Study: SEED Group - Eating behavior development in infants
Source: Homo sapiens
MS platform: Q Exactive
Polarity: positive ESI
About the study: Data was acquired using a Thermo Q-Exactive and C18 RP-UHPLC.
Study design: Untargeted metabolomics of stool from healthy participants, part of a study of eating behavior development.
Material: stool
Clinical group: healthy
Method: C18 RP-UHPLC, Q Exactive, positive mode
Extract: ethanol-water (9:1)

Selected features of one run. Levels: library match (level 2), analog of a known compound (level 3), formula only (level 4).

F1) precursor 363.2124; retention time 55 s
69.0701: I = 3
70.0655: I = 4
72.0810: I = 13 [C4H10N+]
74.0602: I = 3
81.0334: I = 4 [C5H5O+]
84.0807: I = 5 [C5H10N+]
86.0965: I = 35 [C5H12N+]
96.0444: I = 9 [C5H6NO+]
102.0913: I = 3
116.0706: I = 4 [C5H10NO2+]
128.1072: I = 4 [C7H14NO+]
132.1016: I = 6 [C6H14NO2+]
140.0704: I = 4
150.0913: I = 13 [C9H12NO+]
164.1069: I = 35 [C10H14NO+]
166.1225: I = 12 [C10H16NO+]
168.1011: I = 4
182.1174: I = 8 [C10H16NO2+]
186.1106: I = 8
196.0968: I = 6 [C10H14NO3+]
200.1279: I = 38 [C10H18NO3+]
201.1319: I = 7
203.1021: I = 5 [C8H15N2O4+]
218.1389: I = 12 [C10H20NO4+]
231.1700: I = 8 [C11H23N2O3+]
241.1542: I = 5 [C12H21N2O3+]
263.1753: I = 10 [C15H23N2O2+]
281.1862: I = 6 [C15H25N2O3+]
303.1406: I = 22
308.1676: I = 5
309.1800: I = 100 [C16H25N2O4+]
310.1830: I = 8
327.1910: I = 11 [C16H27N2O5+]
345.2019: I = 9 [C16H29N2O6+]
363.2101: I = 5 [C16H31N2O7+ precursor]
Ion C16H31N2O7+, likely [M+H]+ of C16H30N2O7; structure open. Confidence 0.97.

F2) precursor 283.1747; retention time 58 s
71.0494: I = 3
84.0808: I = 5
87.0441: I = 7 [C4H7O2+]
89.0597: I = 100 [C4H9O2+]
103.0389: I = 13
103.0753: I = 4
107.0703: I = 3
133.0858: I = 40
145.0428: I = 4
177.1126: I = 7 [C8H17O4+]
221.1019: I = 5
239.1487: I = 8 [C10H23O6+]
Formula C12H26O7, ion [M+H]+. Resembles Hexaethylene glycol (OCCOCCOCCOCCOCCOCCO) but not peak for peak; possibly an isomer.

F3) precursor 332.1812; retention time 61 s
70.0653: I = 5 [C4H8N+]
72.0810: I = 54 [C4H10N+]
84.0444: I = 8 [C4H6NO+]
84.0809: I = 10 [C5H10N+]
86.0964: I = 100 [C5H12N+]
87.0997: I = 4
88.0392: I = 4
102.0549: I = 11 [C4H8NO2+]
118.0862: I = 5 [C5H12NO2+]
127.0864: I = 11 [C6H11N2O+]
129.1021: I = 9 [C6H13N2O+]
132.1018: I = 25 [C6H14NO2+]
142.0862: I = 8 [C7H12NO2+]
149.0596: I = 23 [C9H9O2+]
155.0815: I = 17 [C7H11N2O2+]
157.1334: I = 4
169.0969: I = 7 [C8H13N2O2+]
170.0810: I = 4
173.0920: I = 22 [C7H13N2O3+]
183.0765: I = 5 [C8H11N2O3+]
185.1647: I = 28 [C10H21N2O+]
187.1075: I = 80 [C8H15N2O3+]
188.1106: I = 4
199.1800: I = 14 [C11H23N2O+]
201.0867: I = 12 [C8H13N2O4+]
201.1231: I = 3
213.1595: I = 10 [C11H21N2O2+]
215.1026: I = 14 [C9H15N2O4+]
227.1748: I = 3
231.0840: I = 8
239.0255: I = 4
252.0988: I = 6
Ion C14H26N3O6+, likely [M+H]+ of C14H25N3O6; structure open. Confidence 0.96.

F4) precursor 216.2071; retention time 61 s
56.9652: I = 4
72.0810: I = 92 [C4H10N+]
84.0809: I = 7 [C5H10N+]
84.9598: I = 9
86.0965: I = 8 [C5H12N+]
95.0491: I = 16 [C6H7O+]
96.0443: I = 4 [C5H6NO+]
96.0523: I = 3
100.0756: I = 3
112.1121: I = 4
121.0647: I = 20
125.0055: I = 8
128.1069: I = 100 [C7H14NO+]
129.1021: I = 3
142.1226: I = 4 [C8H16NO+]
145.1335: I = 15 [C7H17N2O+]
170.0636: I = 4
170.1539: I = 5 [C10H20NO+]
199.1803: I = 36 [C11H23N2O+]
216.2071: I = 37 [C11H26N3O+ precursor]
Ion C11H26N3O+, likely [M+H]+ of C11H25N3O; structure open. Class: Carboximidic acids and derivatives. Confidence 0.96.
Structure candidates for C11H25N3O [M+H]+, most likely first: CCCC(=O)NCCCNCCCCN (in silico): 0.11 | N-[3-(4-aminobutylamino)propyl]-2-methylpropanamide, CC(C)C(=O)NCCCNCCCCN (in silico): 0.04 | something else: 0.85

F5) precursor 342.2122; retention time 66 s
60.0813: I = 9
70.0653: I = 21
72.0811: I = 9
81.0699: I = 6 [C6H9+]
84.0807: I = 12
86.0965: I = 34
87.0441: I = 41 [C4H7O2+]
89.0598: I = 57 [C4H9O2+]
103.0389: I = 100 [C4H7O3+]
103.0756: I = 4
105.0337: I = 6 [C7H5O+]
110.0713: I = 8
116.0704: I = 14
120.0808: I = 6
125.0057: I = 12
129.1021: I = 6
131.0703: I = 22 [C6H11O3+]
133.0857: I = 34
134.0964: I = 8
147.0654: I = 20 [C6H11O4+]
163.0963: I = 9 [C7H15O4+]
175.0968: I = 13 [C8H15O4+]
177.1118: I = 14 [C8H17O4+]
191.0916: I = 13
200.1390: I = 9
239.0225: I = 27
251.1490: I = 8 [C11H23O6+]
257.0334: I = 17
269.1592: I = 8 [C11H25O7+]
279.1439: I = 16 [C12H23O7+]
289.1190: I = 6
297.1538: I = 48 [C12H25O8+]
314.8803: I = 12
318.9799: I = 13
336.9909: I = 8
342.2098: I = 10 [C14H32NO8+ precursor]
Ion formula C14H32NO8+; adduct and structure open. Confidence 0.98.

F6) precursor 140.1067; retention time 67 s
56.9652: I = 24
67.0545: I = 4 [C5H7+]
70.9420: I = 4
72.0810: I = 6 [C4H10N+]
74.0966: I = 8 [C4H12N+]
81.0574: I = 3
81.0700: I = 3 [C6H9+]
84.9597: I = 4
88.9523: I = 3
94.0413: I = 57 [C6H6O+•]
94.0650: I = 18 [C6H8N+]
95.0445: I = 8
95.0493: I = 4 [C6H7O+]
95.0854: I = 5 [C7H11+]
97.0649: I = 4 [C6H9O+]
97.9913: I = 3
98.0600: I = 68 [C5H8NO+]
98.9752: I = 6
100.0241: I = 4
107.0854: I = 6
108.0150: I = 3
108.0807: I = 47 [C7H10N+]
111.0917: I = 3
111.9683: I = 9
112.0392: I = 10
112.0756: I = 10 [C6H10NO+]
116.9653: I = 5
116.9857: I = 8
122.0599: I = 8
122.0964: I = 7 [C8H12N+]
123.0440: I = 7
123.1043: I = 6
129.0201: I = 4
129.9788: I = 4
134.9963: I = 6
140.1069: I = 100 [C8H14NO+ precursor]
Ion C8H14NO+, likely [M+H]+ of C8H13NO; structure open. Confidence 0.92.

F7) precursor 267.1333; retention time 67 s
56.0499: I = 9 [C3H6N+]
58.0655: I = 3 [C3H8N+]
70.0654: I = 5 [C4H8N+]
72.0810: I = 5 [C4H10N+]
73.0286: I = 3 [C3H5O2+]
74.0602: I = 100 [C3H8NO+]
84.0445: I = 5 [C4H6NO+]
84.0809: I = 6 [C5H10N+]
84.9598: I = 4
86.0964: I = 6 [C5H12N+]
89.0598: I = 4 [C4H9O2+]
96.0443: I = 13 [C5H6NO+]
99.0440: I = 3
113.9635: I = 6
120.0808: I = 39 [C8H10N+]
166.0862: I = 52 [C9H12NO2+]
207.0647: I = 3
221.1286: I = 13 [C12H17N2O2+]
239.0224: I = 11
244.9352: I = 4
249.1228: I = 4 [C13H17N2O3+]
257.0328: I = 5
267.1338: I = 34 [C13H19N2O4+ precursor]
Tentative: H-Thr-Phe-OH (C13H18N2O4, [M+H]+), CC(O)C(N)C(=O)NC(Cc1ccccc1)C(=O)O, or a close isomer.

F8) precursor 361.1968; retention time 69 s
70.0653: I = 4
84.0807: I = 3
86.0964: I = 32 [C5H12N+]
87.0440: I = 3
96.0443: I = 3
98.0963: I = 4 [C6H12N+]
114.0549: I = 4
116.0705: I = 16 [C5H10NO2+]
128.1069: I = 4
164.1069: I = 20 [C10H14NO+]
166.1225: I = 6 [C10H16NO+]
182.1174: I = 9 [C10H16NO2+]
194.0810: I = 5 [C10H12NO3+]
199.1802: I = 6 [C11H23N2O+]
200.1279: I = 100 [C10H18NO3+]
201.1323: I = 3
210.1123: I = 4 [C11H16NO3+]
212.0913: I = 4
218.1387: I = 19 [C10H20NO4+]
229.1545: I = 9 [C11H21N2O3+]
307.1643: I = 48 [C16H23N2O4+]
308.1674: I = 3
325.1753: I = 29 [C16H25N2O5+]
343.1866: I = 15 [C16H27N2O6+]
361.1955: I = 4 [C16H29N2O7+ precursor]
Ion C16H29N2O7+, likely [M+H]+ of C16H28N2O7; structure open. Class: Carboxylic acids and derivatives. Confidence 0.78.

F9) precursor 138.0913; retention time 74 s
56.9652: I = 67
67.0545: I = 5 [C5H7+]
72.0810: I = 22 [C4H10N+]
80.0496: I = 4
82.0652: I = 8 [C5H8N+]
83.0492: I = 5 [C5H7O+]
84.0808: I = 8 [C5H10N+]
84.9596: I = 6
91.0543: I = 5 [C7H7+]
93.0699: I = 7 [C7H9+]
94.0413: I = 100 [C6H6O+•]
95.0491: I = 10 [C6H7O+]
96.0807: I = 4 [C6H10N+]
97.9912: I = 5
104.0304: I = 6
108.0149: I = 5
110.0599: I = 10 [C6H8NO+]
110.0963: I = 7 [C7H12N+]
113.0360: I = 5
115.0227: I = 11
116.0019: I = 4
119.0491: I = 3
120.0808: I = 6 [C8H10N+]
121.0648: I = 48 [C8H9O+]
122.0964: I = 12
123.0677: I = 3
126.0437: I = 10
129.0201: I = 4
138.0913: I = 73 [C8H12NO+ precursor]
Ion formula C8H12NO+; adduct and structure open. Confidence 0.99.

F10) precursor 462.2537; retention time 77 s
72.0810: I = 5
85.0285: I = 4
86.0965: I = 8
89.0597: I = 100 [C4H9O2+]
133.0858: I = 58
177.1122: I = 14 [C8H17O4+]
239.0228: I = 3
283.1745: I = 74 [C12H27O7+]
284.1772: I = 3
Ion C18H40NO12+, likely [M+NH4]+ of C18H36O12; structure open. Class: Organooxygen compounds. Confidence 0.98.
Structure candidates for C18H36O12 [M+NH4]+, most likely first: OCCOCCOCCOCCOCCOCCOC1OC(CO)C(O)C(O)C1O (in silico): 0.20 | something else: 0.80

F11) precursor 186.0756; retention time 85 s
55.0547: I = 4 [C4H7+]
56.9652: I = 10
60.0448: I = 5 [C2H6NO+]
70.0654: I = 18 [C4H8N+]
72.0810: I = 18 [C4H10N+]
84.0444: I = 44 [C4H6NO+]
84.0808: I = 13 [C5H10N+]
84.9597: I = 40
85.0286: I = 5 [C4H5O2+]
86.0964: I = 21 [C5H12N+]
94.0413: I = 13 [C6H6O+•]
96.0443: I = 7 [C5H6NO+]
98.0600: I = 10 [C5H8NO+]
102.9702: I = 9
112.0755: I = 5 [C6H10NO+]
116.0706: I = 8 [C5H10NO2+]
123.0439: I = 8 [C7H7O2+]
123.0806: I = 5
124.0394: I = 11 [C6H6NO2+]
126.0549: I = 100 [C6H8NO2+]
126.0910: I = 6
127.0391: I = 6 [C6H7O3+]
128.1071: I = 10
129.0203: I = 5
129.1019: I = 5
140.0704: I = 5 [C7H10NO2+]
140.1073: I = 4
140.1433: I = 21
144.0655: I = 26 [C6H10NO3+]
145.1334: I = 11
162.0073: I = 4
163.9403: I = 5
168.0653: I = 8 [C8H10NO3+]
168.1022: I = 6
168.1382: I = 6
186.0757: I = 13 [C8H12NO4+ precursor]
Ion formula C8H12NO4+; adduct and structure open. Confidence 1.00.
Structure candidates for C8H13NO5 [M+H-H2O]+, most likely first: CC(=O)NC1C2OCC(O2)C(O)C1O: 0.16 | something else: 0.84

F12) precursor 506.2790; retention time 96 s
86.0965: I = 4
89.0597: I = 100 [C4H9O2+]
133.0858: I = 67
177.1123: I = 16 [C8H17O4+]
239.1491: I = 5 [C10H23O6+]
327.2009: I = 53 [C14H31O8+]
Ion C20H44NO13+, likely [M+NH4]+ of C20H40O13; structure open. Class: Organooxygen compounds. Confidence 0.96.
Structure candidates for C20H40O13 [M+NH4]+, most likely first: OCCOCCOCCOCCOCCOCCOCCOC1OC(CO)C(O)C(O)C1O (in silico): 0.20 | something else: 0.80

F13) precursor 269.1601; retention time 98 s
56.0498: I = 7
56.9653: I = 3
70.0654: I = 7 [C4H8N+]
72.0812: I = 5 [C4H10N+]
84.0809: I = 10 [C5H10N+]
84.9598: I = 6
86.0965: I = 10 [C5H12N+]
87.0442: I = 7
89.0598: I = 6
110.0712: I = 100 [C5H8N3+]
113.9639: I = 4
120.0808: I = 6 [C8H10N+]
121.0648: I = 7
125.0053: I = 8
131.0637: I = 18
134.0961: I = 7
138.0663: I = 4 [C6H8N3O+]
138.0913: I = 4
156.0764: I = 10 [C6H10N3O2+]
163.0392: I = 5
178.0865: I = 7
178.1341: I = 6 [C10H16N3+]
197.1284: I = 5
205.0977: I = 7
219.0175: I = 7
223.1561: I = 11 [C11H19N4O+]
225.1052: I = 4
251.1518: I = 7
252.1236: I = 5
269.1594: I = 17 [C12H21N4O3+ precursor]
C12H20N4O3, [M+H]+: Histidinyl-Isoleucine or an isomer (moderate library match). CCC(C)C(NC(=O)C(N)Cc1cnc[nH]1)C(=O)O The isomer Histidinyl-Leucine (CC(C)CC(NC(=O)C(N)Cc1c[nH]cn1)C(=O)O) fits about as well.

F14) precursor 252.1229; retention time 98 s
56.9652: I = 6
59.0495: I = 3
70.0654: I = 5 [C4H8N+]
72.0810: I = 9 [C4H10N+]
84.0807: I = 6 [C5H10N+]
84.9598: I = 5
86.0964: I = 10 [C5H12N+]
87.0441: I = 10 [C4H7O2+]
88.0392: I = 6 [C3H6NO2+]
89.0597: I = 9 [C4H9O2+]
91.0542: I = 12 [C7H7+]
103.0389: I = 3
120.0805: I = 4
131.0703: I = 4
132.0807: I = 52 [C9H10N+]
133.0850: I = 4
134.0448: I = 11 [C4H8NO4+]
178.0721: I = 5
178.0863: I = 13 [C10H12NO2+]
189.0435: I = 3
191.9412: I = 8
200.9464: I = 3
201.0063: I = 5
206.1175: I = 100 [C12H16NO2+]
207.1221: I = 5
234.9517: I = 19
252.1234: I = 16 [C13H18NO4+ precursor]
Ion C13H18NO4+, likely [M+H]+ of C13H17NO4; structure open. Class: Carboxylic acids and derivatives. Confidence 0.97.

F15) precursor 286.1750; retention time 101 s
70.0654: I = 23 [C4H8N+]
72.0810: I = 4 [C4H10N+]
73.0287: I = 4
75.0555: I = 3
84.0808: I = 5 [C5H10N+]
86.0965: I = 20 [C5H12N+]
89.0597: I = 6 [C4H9O2+]
100.0755: I = 6 [C5H10NO+]
101.0709: I = 33 [C4H9N2O+]
112.1120: I = 3
116.0705: I = 100 [C5H10NO2+]
125.0055: I = 6
125.0234: I = 4 [C6H5O3+]
128.1067: I = 4
133.0857: I = 4
142.1230: I = 3
143.1178: I = 40 [C7H15N2O+]
147.0585: I = 9
170.0632: I = 3
171.1125: I = 5 [C8H15N2O2+]
240.1518: I = 5
241.1002: I = 3
244.9361: I = 7
263.9052: I = 3
Ion C13H24N3O4+, likely [M+H]+ of C13H23N3O4; structure open. Class: Carboxylic acids and derivatives. Confidence 0.92.
Structure candidates for C13H23N3O4 [M+H]+, most likely first: Gly-Ile-Pro, CCC(C)C(NC(=O)CN)C(=O)N1CCCC1C(=O)O: 0.46 | Gly-Leu-Pro, CC(C)CC(NC(=O)CN)C(=O)N1CCCC1C(=O)O: 0.04 | something else: 0.50

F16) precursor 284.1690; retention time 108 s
73.0286: I = 39 [C3H5O2+]
87.0440: I = 4
89.0597: I = 100 [C4H9O2+]
90.0630: I = 5
124.0757: I = 3
125.0055: I = 3
133.0859: I = 56
145.0429: I = 5
151.0965: I = 3
177.1121: I = 8 [C8H17O4+]
239.1489: I = 45 [C10H23O6+]
267.1442: I = 5 [C11H23O7+]
Ion C11H26NO7+, likely [M+NH4]+ of C11H22O7; structure open. Confidence 0.92.
Structure candidates for C11H22O7 [M+NH4]+, most likely first: O=COCCOCCOCCOCCOCCO (in silico): 0.21 | something else: 0.79

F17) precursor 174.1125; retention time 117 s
56.9652: I = 39
57.0702: I = 9 [C4H9+]
60.0448: I = 8 [C2H6NO+]
60.0560: I = 9
69.0702: I = 16 [C5H9+]
70.0654: I = 19 [C4H8N+]
72.0810: I = 29 [C4H10N+]
84.0808: I = 20 [C5H10N+]
84.9597: I = 32
86.0602: I = 7 [C4H8NO+]
86.0964: I = 100 [C5H12N+]
87.0441: I = 48 [C4H7O2+]
90.0549: I = 8 [C3H8NO2+]
91.0541: I = 14 [C7H7+]
92.9496: I = 7
100.0757: I = 12 [C5H10NO+]
100.9910: I = 13
110.0965: I = 7 [C7H12N+]
114.0549: I = 9 [C5H8NO2+]
114.0913: I = 33 [C6H12NO+]
116.0707: I = 10 [C5H10NO2+]
118.0863: I = 7 [C5H12NO2+]
119.0013: I = 13
122.0195: I = 7
128.1069: I = 65 [C7H14NO+]
128.1432: I = 24
131.1178: I = 14
132.1019: I = 13 [C6H14NO2+]
132.9024: I = 13
150.0146: I = 10
156.1013: I = 10 [C8H14NO2+]
156.1384: I = 28
163.0388: I = 16
164.0232: I = 9
165.0070: I = 12
174.1142: I = 19 [C8H16NO3+ precursor]
Ion C8H16NO3+, likely [M+H]+ of C8H15NO3; structure open. Class: Carboxylic acids and derivatives. Confidence 0.93.
Structure candidates for C8H15NO3 [M+H]+, most likely first: N-acetyl-l-leucine, CC(=O)NC(CC(C)C)C(=O)O: 0.14 | N-Acetyl-allo-isoleucine, CCC(C)C(NC(C)=O)C(=O)O: 0.09 | N-acetyl-d-norleucine, CCCCC(NC(C)=O)C(=O)O: 0.08 | something else: 0.69

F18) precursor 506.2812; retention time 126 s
89.0597: I = 100 [C4H9O2+]
133.0858: I = 73
177.1120: I = 18 [C8H17O4+]
221.1383: I = 3
239.1490: I = 4
283.1749: I = 3
327.2009: I = 57 [C14H31O8+]
328.2041: I = 3
Ion C20H44NO13+, likely [M+NH4]+ of C20H40O13; structure open. Class: Organooxygen compounds. Confidence 0.96.
Structure candidates for C20H40O13 [M+NH4]+, most likely first: OCCOCCOCCOCCOCCOCCOCCOC1OC(CO)C(O)C(O)C1O (in silico): 0.20 | something else: 0.80
